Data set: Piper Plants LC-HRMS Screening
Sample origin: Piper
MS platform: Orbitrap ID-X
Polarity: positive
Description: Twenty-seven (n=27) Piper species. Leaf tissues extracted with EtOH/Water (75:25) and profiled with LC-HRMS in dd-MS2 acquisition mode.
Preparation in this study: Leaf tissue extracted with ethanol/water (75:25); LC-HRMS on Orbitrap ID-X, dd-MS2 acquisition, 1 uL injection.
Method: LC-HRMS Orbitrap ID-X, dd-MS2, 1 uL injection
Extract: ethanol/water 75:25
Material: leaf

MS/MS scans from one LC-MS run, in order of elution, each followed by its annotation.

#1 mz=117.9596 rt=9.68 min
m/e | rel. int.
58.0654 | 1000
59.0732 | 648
Unknown.

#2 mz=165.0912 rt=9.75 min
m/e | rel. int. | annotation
55.0178 | 105 | C3H3O+ loss of C7H10O
65.0385 | 40 | C5H5+ loss of C5H8O2
79.0541 | 470 | C6H7+ loss of C4H6O2
91.0541 | 42 | C7H7+ loss of C3H6O2
94.0412 | 61 | 
95.0490 | 134 | C6H7O+ loss of C4H6O
103.0541 | 222 | C8H7+ loss of C2H6O2
105.0697 | 1000 | C8H9+ loss of C2H4O2
109.0647 | 42 | C7H9O+ loss of C3H4O
122.0363 | 87 | 
133.0648 | 140 | C9H9O+ loss of CH4O
137.0598 | 381 | C8H9O2+ loss of C2H4
Composition C10H13O2+; not identified further. Class: Phenols. (p = 1.00)

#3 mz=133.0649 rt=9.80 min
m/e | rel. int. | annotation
51.0229 | 60 | C4H3+ loss of C5H6O
53.0386 | 61 | C4H5+ loss of C5H4O
55.0177 | 111 | C3H3O+ loss of C6H6
59.9301 | 68 | 
65.0384 | 316 | C5H5+ loss of C4H4O
77.0384 | 254 | C6H5+ loss of C3H4O
79.0540 | 912 | C6H7+ loss of C3H2O
89.0017 | 259 | 
91.0541 | 70 | C7H7+ loss of C2H2O
95.0490 | 767 | C6H7O+ loss of C3H2
98.0072 | 104 | 
100.9567 | 56 | 
103.0541 | 514 | C8H7+ loss of CH2O
105.0697 | 1000 | C8H9+ loss of CO
117.9594 | 545 | 
118.9596 | 72 | 
Composition C9H9O+; not identified further. (p = 1.00)

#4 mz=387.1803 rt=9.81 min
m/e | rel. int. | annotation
83.0491 | 101 | C5H7O+
95.0491 | 41 | C6H7O+
115.0390 | 339 | C5H7O3+
121.0648 | 51 | C8H9O+
139.0756 | 56 | C8H11O2+
152.0470 | 52 | 
166.0628 | 106 | C9H10O3+•
167.0706 | 1000 | C9H11O3+
173.0601 | 104 | C11H9O2+
173.0965 | 136 | C12H13O+
177.0550 | 42 | C10H9O3+
181.0500 | 103 | C9H9O4+
181.0863 | 641 | C10H13O3+
187.0757 | 123 | C12H11O2+
201.0913 | 357 | C13H13O2+ loss of C9H14O4
202.0992 | 241 | C13H14O2+•
204.0787 | 44 | 
205.0863 | 42 | C12H13O3+ loss of C10H14O3
218.0945 | 126 | C13H14O3+•
233.1180 | 278 | C14H17O3+ loss of C8H10O3
Composition C22H27O6+; not identified further. (p = 1.00)

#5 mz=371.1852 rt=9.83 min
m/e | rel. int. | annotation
121.0649 | 96 | C8H9O+
133.0649 | 759 | C9H9O+
135.0806 | 135 | C9H11O+
147.0441 | 108 | C9H7O2+
150.0677 | 124 | C9H10O2+•
151.0755 | 1000 | C9H11O2+
152.0470 | 122 | C8H8O3+•
161.0598 | 486 | C10H9O2+
162.0676 | 558 | C10H10O2+•
163.0755 | 310 | C10H11O2+
165.0549 | 822 | C9H9O3+
165.0912 | 543 | C10H13O2+
167.0705 | 708 | C9H11O3+
178.0627 | 183 | C10H10O3+•
178.0991 | 337 | C11H14O2+•
179.0705 | 555 | C10H11O3+ loss of C12H16O2
179.1070 | 328 | C11H15O2+ loss of C11H12O3
181.0861 | 576 | C10H13O3+ loss of C12H14O2
192.0782 | 364 | C11H12O3+•
193.0862 | 488 | C11H13O3+ loss of C11H14O2
202.0989 | 206 | C13H14O2+•
217.1227 | 307 | C14H17O2+ loss of C8H10O3
218.0942 | 107 | C13H14O3+•
283.0971 | 296 | C17H15O4+ loss of C5H12O
287.1284 | 118 | C17H19O4+ loss of C5H8O
299.1283 | 154 | C18H19O4+ loss of C4H8O
315.1230 | 448 | C18H19O5+ loss of C4H8
330.1462 | 572 | C19H22O5+•
Composition C22H27O5+; not identified further. (p = 1.00)
